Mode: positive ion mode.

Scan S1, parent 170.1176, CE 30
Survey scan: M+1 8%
97.101:100[C7H13+ (C2H3NO2 lost)] 125.096:93[C8H13O+ (CH3NO lost)] 107.086:82[C8H11+ (CH5NO2 lost)] 170.118:81[C9H16NO2+ (precursor)] 83.086:61[C6H11+ (C3H5NO2 lost)] 135.080:43[C9H11O+ (H2O + NH3 lost)] 124.112:43[C8H14N+ (CH2O2 lost)] 142.123:42[C8H16NO+ (CO lost)] 55.055:32[C4H7+] 79.054:28[C6H7+ (C3H9NO2 lost)] 153.091:25[C9H13O2+ (NH3 lost)] 67.054:23[C5H7+] 93.070:18[C7H9+ (C2H7NO2 lost)] 86.060:12[C4H8NO+ (C5H8O lost)] 100.112:12[C6H14N+ (C3H2O2 lost)] 81.070:10[C6H9+ (C3H7NO2 lost)] 109.101:10[C8H13+ (CH3NO2 lost)] 69.034:9[C4H5O+] 57.070:8[C4H9+] 152.107:8[C9H14NO+ (H2O lost)] 100.076:6[C5H10NO+ (C4H6O lost)] 69.070:5[C5H9+]
Assignment: Composition C9H16NO2+; not identified further. Estimated probability 1.00. Observed at 0.2 min.

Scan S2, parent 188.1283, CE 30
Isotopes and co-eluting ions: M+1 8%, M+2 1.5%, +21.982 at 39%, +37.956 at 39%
170.118:100[C9H16NO2+ (H2O lost)] 125.096:29[C8H13O+ (CH5NO2 lost)] 107.086:22[C8H11+ (CH7NO3 lost)] 97.101:17[C7H13+ (C2H5NO3 lost)] 135.080:17[C9H11O+ (2 H2O + NH3 lost)] 124.112:16[C8H14N+ (CH2O2 + H2O lost)] 142.123:16[C8H16NO+ (CH2O2 lost)] 153.091:15[C9H13O2+ (H2O + NH3 lost)] 83.086:8[C6H11+] 152.107:6[C9H14NO+ (2 H2O lost)] 79.054:5[C6H7+] 55.055:4[C4H7+] 67.054:4
Assignment: Ion C9H18NO3+, likely [M+H]+ of C9H17NO3; structure open. Likely class: Fatty Acyls. Estimated probability 0.98. Observed at 0.2 min.
Possible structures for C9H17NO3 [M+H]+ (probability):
- 9-amino-9-oxononanoic acid, NC(=O)CCCCCCCC(=O)O 0.35
- 8-amino-7-oxononanoic acid, CC(N)C(=O)CCCCCC(=O)O 0.07
- 8-amino-2-methyl-8-oxooctanoic acid, CC(CCCCCC(N)=O)C(=O)O 0.05
- other 0.53

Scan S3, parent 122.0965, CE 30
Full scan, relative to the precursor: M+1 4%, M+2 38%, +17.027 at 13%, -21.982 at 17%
122.097:100[C8H12N+ (precursor)] 107.074:1[C7H9N+•] 81.070:1[C6H9+ (C2H3N lost)] 79.054:1[C6H7+ (C2H5N lost)] 119.092:1
Assignment: Composition C8H12N+; not identified further. Estimated probability 1.00. Observed at 0.2 min.

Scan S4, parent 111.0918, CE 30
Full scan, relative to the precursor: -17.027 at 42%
111.092:100[C6H11N2+ (precursor)] 70.065:6[C4H8N+ (C2H3N lost)] 68.050:5[C4H6N+ (C2H5N lost)] 96.068:2 83.061:2[C4H7N2+ (C2H4 lost)] 57.950:1
Assignment: Composition C6H11N2+; not identified further. Estimated probability 1.00. Observed at 0.2 min.

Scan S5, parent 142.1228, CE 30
70.065:100[C4H8N+ (C4H8O lost)] 142.123:33[C8H16NO+ (precursor)] 96.081:30[C6H10N+ (C2H6O lost)] 113.964:29 114.091:26[C6H12NO+ (C2H4 lost)]
Assignment: Composition C8H16NO+; not identified further. Estimated probability 0.99. Observed at 0.2 min.

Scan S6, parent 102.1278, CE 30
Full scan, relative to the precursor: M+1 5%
102.128:100[C6H16N+ (precursor)] 74.096:18[C4H12N+ (C2H4 lost)] 58.065:9[C3H8N+ (C3H8 lost)] 72.081:3[C4H10N+ (C2H6 lost)] 56.050:2
Assignment: Ion C6H16N+, likely [M+H]+ of C6H15N; structure open. Estimated probability 0.92. Observed at 0.2 min.
Possible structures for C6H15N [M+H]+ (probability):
- Triethylamine, CCN(CC)CC 0.45
- other 0.55

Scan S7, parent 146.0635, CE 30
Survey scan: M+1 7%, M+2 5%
146.063:100[C6H12NOS+ (precursor)] 55.055:96[C4H7+ (C2H5NOS lost)] 82.065:88[C5H8N+ (CH4OS lost)] 61.011:77[C2H5S+ (C4H7NO lost)] 101.042:69[C5H9S+ (CH3NO lost)] 98.060:55[C5H8NO+ (CH4S lost)] 87.026:53[C4H7S+ (C2H5NO lost)] 65.006:17[CH5OS+ (C5H7N lost)] 75.027:14[C3H7S+ (C3H5NO lost)] 121.966:13 81.033:12[C5H5O+ (CH7NS lost)] 72.977:11
Assignment: Composition C6H12NOS+; not identified further. Estimated probability 1.00. Observed at 0.2 min.

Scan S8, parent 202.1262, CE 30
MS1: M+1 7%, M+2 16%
202.126:100[C10H20NOS+ (precursor)] 138.128:42[C9H16N+ (CH4OS lost)] 93.070:17[C7H9+] 121.101:10[C9H13+ (CH7NOS lost)] 65.006:8 82.065:7[C5H8N+] 96.081:7[C6H10N+] 79.054:7[C6H7+] 184.133:3 81.070:3[C6H9+] 95.086:2[C7H11+] 186.068:2 119.840:2 90.105:1
Assignment: Putatively 9-methanesulfinylnonanenitrile (C10H19NOS, [M+H]+): CS(=O)CCCCCCCCC#N. Observed at 0.2 min.

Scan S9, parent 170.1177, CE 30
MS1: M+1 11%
125.096:100[C8H13O+ (CH3NO lost)] 97.101:97[C7H13+ (C2H3NO2 lost)] 170.118:89[C9H16NO2+ (precursor)] 107.086:81[C8H11+ (CH5NO2 lost)] 83.086:62[C6H11+ (C3H5NO2 lost)] 135.081:46[C9H11O+ (H2O + NH3 lost)] 142.123:45[C8H16NO+ (CO lost)] 124.112:41[C8H14N+ (CH2O2 lost)] 55.055:30[C4H7+] 79.054:26[C6H7+ (C3H9NO2 lost)] 153.091:24[C9H13O2+ (NH3 lost)] 67.054:21[C5H7+] 93.070:18[C7H9+ (C2H7NO2 lost)] 86.060:13[C4H8NO+ (C5H8O lost)] 81.070:12[C6H9+ (C3H7NO2 lost)] 109.101:12[C8H13+ (CH3NO2 lost)] 100.112:11[C6H14N+ (C3H2O2 lost)] 57.070:10[C4H9+] 152.107:8[C9H14NO+ (H2O lost)] 69.034:8[C4H5O+] 100.076:6[C5H10NO+ (C4H6O lost)] 55.018:4[C3H3O+]
Assignment: Composition C9H16NO2+; not identified further. Estimated probability 1.00. Observed at 0.2 min.

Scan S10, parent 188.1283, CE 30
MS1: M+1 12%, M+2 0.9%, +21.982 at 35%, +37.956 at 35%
170.118:100[C9H16NO2+ (H2O lost)] 125.096:31[C8H13O+ (CH5NO2 lost)] 107.086:24[C8H11+ (CH7NO3 lost)] 97.101:21[C7H13+ (C2H5NO3 lost)] 142.123:21[C8H16NO+ (CH2O2 lost)] 153.091:21[C9H13O2+ (H2O + NH3 lost)] 135.080:20[C9H11O+ (2 H2O + NH3 lost)] 124.112:16[C8H14N+ (CH2O2 + H2O lost)] 83.086:10[C6H11+] 152.107:6[C9H14NO+ (2 H2O lost)] 79.054:6[C6H7+] 67.054:3 109.101:3 171.101:2
Assignment: Ion C9H18NO3+, likely [M+H]+ of C9H17NO3; structure open. Estimated probability 0.98. Observed at 0.2 min.
Possible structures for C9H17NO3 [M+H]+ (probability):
- 9-amino-9-oxononanoic acid, NC(=O)CCCCCCCC(=O)O 0.35
- 8-amino-7-oxononanoic acid, CC(N)C(=O)CCCCCC(=O)O 0.07
- 8-amino-2-methyl-8-oxooctanoic acid, CC(CCCCCC(N)=O)C(=O)O 0.05
- other 0.53

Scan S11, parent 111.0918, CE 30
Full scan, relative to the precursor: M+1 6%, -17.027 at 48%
111.092:100[C6H11N2+ (precursor)] 70.065:7[C4H8N+ (C2H3N lost)] 96.068:5 83.060:3[C4H7N2+ (C2H4 lost)] 68.049:2[C4H6N+ (C2H5N lost)]
Assignment: Composition C6H11N2+; not identified further. Estimated probability 1.00. Observed at 0.3 min.

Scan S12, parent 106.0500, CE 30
60.045:100[C2H6NO+ (CH2O2 lost)] 64.927:59 88.039:11[C3H6NO2+ (H2O lost)] 106.050:3[C3H8NO3+ (precursor)]
Assignment: Ion C3H8NO3+, likely [M+H]+ of C3H7NO3; structure open. Estimated probability 0.98. Observed at 0.3 min.
Possible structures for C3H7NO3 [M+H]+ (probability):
- SERINE, NC(CO)C(=O)O 0.41
- other 0.59

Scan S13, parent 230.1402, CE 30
230.140:100[C12H16N5+ (precursor)] 148.086:1[C8H10N3+ (C4H6N2 lost)] 124.087:1[C6H10N3+] 82.065:1[C5H8N+] 152.106:1[C7H12N4+•]
Assignment: Composition C12H16N5+; not identified further. Estimated probability 0.93. Observed at 0.3 min.

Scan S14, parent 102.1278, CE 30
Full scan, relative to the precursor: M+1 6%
102.128:100[C6H16N+ (precursor)] 74.097:18[C4H12N+ (C2H4 lost)] 58.065:8[C3H8N+ (C3H8 lost)] 72.081:3[C4H10N+ (C2H6 lost)] 56.050:2 74.060:1
Assignment: Ion C6H16N+, likely [M+H]+ of C6H15N; structure open. Likely class: Organonitrogen compounds. Estimated probability 0.92. Observed at 0.3 min.
Possible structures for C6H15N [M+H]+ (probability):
- Triethylamine, CCN(CC)CC 0.45
- other 0.55

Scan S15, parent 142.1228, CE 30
70.065:100[C4H8N+ (C4H8O lost)] 96.052:34 113.964:31 142.123:30[C8H16NO+ (precursor)] 125.096:29[C8H13O+ (NH3 lost)] 131.973:25
Assignment: Composition C8H16NO+; not identified further. May be an in-source fragment. Estimated probability 0.98. Observed at 0.3 min.

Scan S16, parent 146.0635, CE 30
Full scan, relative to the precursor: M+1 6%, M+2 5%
146.063:100[C6H12NOS+ (precursor)] 101.042:72[C5H9S+ (CH3NO lost)] 55.055:70[C4H7+ (C2H5NOS lost)] 61.011:66[C2H5S+ (C4H7NO lost)] 98.060:51[C5H8NO+ (CH4S lost)] 82.065:44[C5H8N+ (CH4OS lost)] 87.026:40[C4H7S+ (C2H5NO lost)] 81.034:16[C5H5O+ (CH7NS lost)] 65.006:11[CH5OS+ (C5H7N lost)] 121.967:9 75.027:8[C3H7S+ (C3H5NO lost)] 60.015:6 105.089:6
Assignment: Composition C6H12NOS+; not identified further. Likely class: Sulfoxides. Estimated probability 1.00. Observed at 0.3 min.

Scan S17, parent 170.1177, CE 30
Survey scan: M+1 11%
125.096:100[C8H13O+ (CH3NO lost)] 97.101:99[C7H13+ (C2H3NO2 lost)] 170.117:93[C9H16NO2+ (precursor)] 107.086:86[C8H11+ (CH5NO2 lost)] 83.086:66[C6H11+ (C3H5NO2 lost)] 142.123:49[C8H16NO+ (CO lost)] 135.080:45[C9H11O+ (H2O + NH3 lost)] 124.112:39[C8H14N+ (CH2O2 lost)] 55.055:37[C4H7+] 79.054:28[C6H7+ (C3H9NO2 lost)] 153.091:24[C9H13O2+ (NH3 lost)] 67.054:23[C5H7+] 93.070:20[C7H9+ (C2H7NO2 lost)] 109.101:13[C8H13+ (CH3NO2 lost)] 81.070:13[C6H9+ (C3H7NO2 lost)] 86.060:13[C4H8NO+ (C5H8O lost)] 100.112:13[C6H14N+ (C3H2O2 lost)] 57.070:12[C4H9+] 69.034:10[C4H5O+] 152.107:9[C9H14NO+ (H2O lost)] 100.076:8[C5H10NO+ (C4H6O lost)] 55.018:7[C3H3O+]
Assignment: Composition C9H16NO2+; not identified further. Estimated probability 1.00. Observed at 0.3 min.

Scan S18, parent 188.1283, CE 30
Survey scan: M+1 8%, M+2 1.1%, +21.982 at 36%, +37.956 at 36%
170.118:100[C9H16NO2+ (H2O lost)] 125.096:31[C8H13O+ (CH5NO2 lost)] 107.086:23[C8H11+ (CH7NO3 lost)] 135.081:20[C9H11O+ (2 H2O + NH3 lost)] 153.091:20[C9H13O2+ (H2O + NH3 lost)] 142.123:18[C8H16NO+ (CH2O2 lost)] 97.101:17[C7H13+ (C2H5NO3 lost)] 124.112:14[C8H14N+ (CH2O2 + H2O lost)] 83.086:9[C6H11+] 79.054:6[C6H7+] 152.107:6[C9H14NO+ (2 H2O lost)] 67.054:4[C5H7+] 55.055:4[C4H7+] 171.102:3[C9H15O3+ (NH3 lost)]
Assignment: Level 3: related to the [M+H]+ ion of Azelaic acid, O=C(O)CCCCCCCC(=O)O, with +HN -O (-0.9840 Da). Ion C9H18NO3+, neutral C9H17NO3. Most simply O replaced by NH (such as acid to amide), position undetermined. The formula is firmer than the structure. Observed at 0.3 min.

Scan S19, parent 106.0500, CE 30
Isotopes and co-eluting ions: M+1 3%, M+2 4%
60.045:100[C2H6NO+ (CH2O2 lost)] 64.927:52 88.039:15[C3H6NO2+ (H2O lost)] 106.050:4[C3H8NO3+ (precursor)]
Assignment: Ion C3H8NO3+, likely [M+H]+ of C3H7NO3; structure open. Estimated probability 0.98. Observed at 0.3 min.
Possible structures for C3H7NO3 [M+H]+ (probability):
- SERINE, NC(CO)C(=O)O 0.41
- other 0.59

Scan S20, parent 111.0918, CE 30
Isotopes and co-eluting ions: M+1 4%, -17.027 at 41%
111.092:100[C6H11N2+ (precursor)] 70.065:8[C4H8N+ (C2H3N lost)] 68.050:3[C4H6N+ (C2H5N lost)] 96.068:2 83.060:2[C4H7N2+ (C2H4 lost)] 75.944:1
Assignment: Composition C6H11N2+; not identified further. Estimated probability 1.00. Observed at 0.3 min.

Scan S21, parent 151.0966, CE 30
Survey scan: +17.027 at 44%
89.060:100[C4H9O2+ (C2H6O2 lost)] 123.081:52 145.142:9 56.897:7 63.913:7 57.038:7
Assignment: Ion C6H15O4+, likely [M+H]+ of C6H14O4; structure open. Estimated probability 0.96. Observed at 0.3 min.
Possible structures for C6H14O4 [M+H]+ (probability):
- Triethylene glycol, OCCOCCOCCO 0.44
- other 0.56

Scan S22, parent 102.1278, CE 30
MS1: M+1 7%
102.128:100[C6H16N+ (precursor)] 74.096:19[C4H12N+ (C2H4 lost)] 58.065:8[C3H8N+ (C3H8 lost)] 72.081:3[C4H10N+ (C2H6 lost)] 56.050:2
Assignment: Ion C6H16N+, likely [M+H]+ of C6H15N; structure open. Estimated probability 0.92. Observed at 0.3 min.
Possible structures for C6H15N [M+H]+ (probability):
- Triethylamine, CCN(CC)CC 0.45
- other 0.55

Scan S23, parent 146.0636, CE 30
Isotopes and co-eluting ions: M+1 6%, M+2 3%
146.063:100[C6H12NOS+ (precursor)] 55.055:86[C4H7+ (C2H5NOS lost)] 101.042:72[C5H9S+ (CH3NO lost)] 61.011:63[C2H5S+ (C4H7NO lost)] 87.027:62[C4H7S+ (C2H5NO lost)] 82.065:54[C5H8N+ (CH4OS lost)] 98.060:51[C5H8NO+ (CH4S lost)] 65.006:16[CH5OS+ (C5H7N lost)] 129.037:14[C6H9OS+ (NH3 lost)] 121.967:11 81.034:10[C5H5O+ (CH7NS lost)] 100.075:10[C5H10NO+ (CH2S lost)] 72.915:9 66.025:8
Assignment: Composition C6H12NOS+; not identified further. Likely class: Sulfoxides. Estimated probability 1.00. Observed at 0.3 min.

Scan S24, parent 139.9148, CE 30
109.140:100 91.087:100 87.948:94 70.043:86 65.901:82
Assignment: Unknown. Observed at 0.3 min.

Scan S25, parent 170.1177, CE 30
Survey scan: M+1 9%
97.101:100[C7H13+ (C2H3NO2 lost)] 125.096:97[C8H13O+ (CH3NO lost)] 170.118:88[C9H16NO2+ (precursor)] 107.086:83[C8H11+ (CH5NO2 lost)] 83.086:63[C6H11+ (C3H5NO2 lost)] 142.123:48[C8H16NO+ (CO lost)] 135.080:44[C9H11O+ (H2O + NH3 lost)] 124.112:40[C8H14N+ (CH2O2 lost)] 55.055:32[C4H7+] 79.054:30[C6H7+ (C3H9NO2 lost)] 153.091:26[C9H13O2+ (NH3 lost)] 67.054:23[C5H7+] 93.070:19[C7H9+ (C2H7NO2 lost)] 86.060:13[C4H8NO+ (C5H8O lost)] 81.070:13[C6H9+ (C3H7NO2 lost)] 109.101:12[C8H13+ (CH3NO2 lost)] 100.112:11[C6H14N+ (C3H2O2 lost)] 69.034:10[C4H5O+] 57.070:9[C4H9+] 152.107:9[C9H14NO+ (H2O lost)] 100.076:7[C5H10NO+ (C4H6O lost)] 55.018:5[C3H3O+]
Assignment: Composition C9H16NO2+; not identified further. Estimated probability 1.00. Observed at 0.4 min.

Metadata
Sample origin: Arabidopsis thaliana
MS platform: Thermo Q Exactive HF hybrid Orbitrap
Material: plant tissue
Method: HILIC amide, positive mode
Dataset: Arabidopsis Nit1 knockout metabolomics
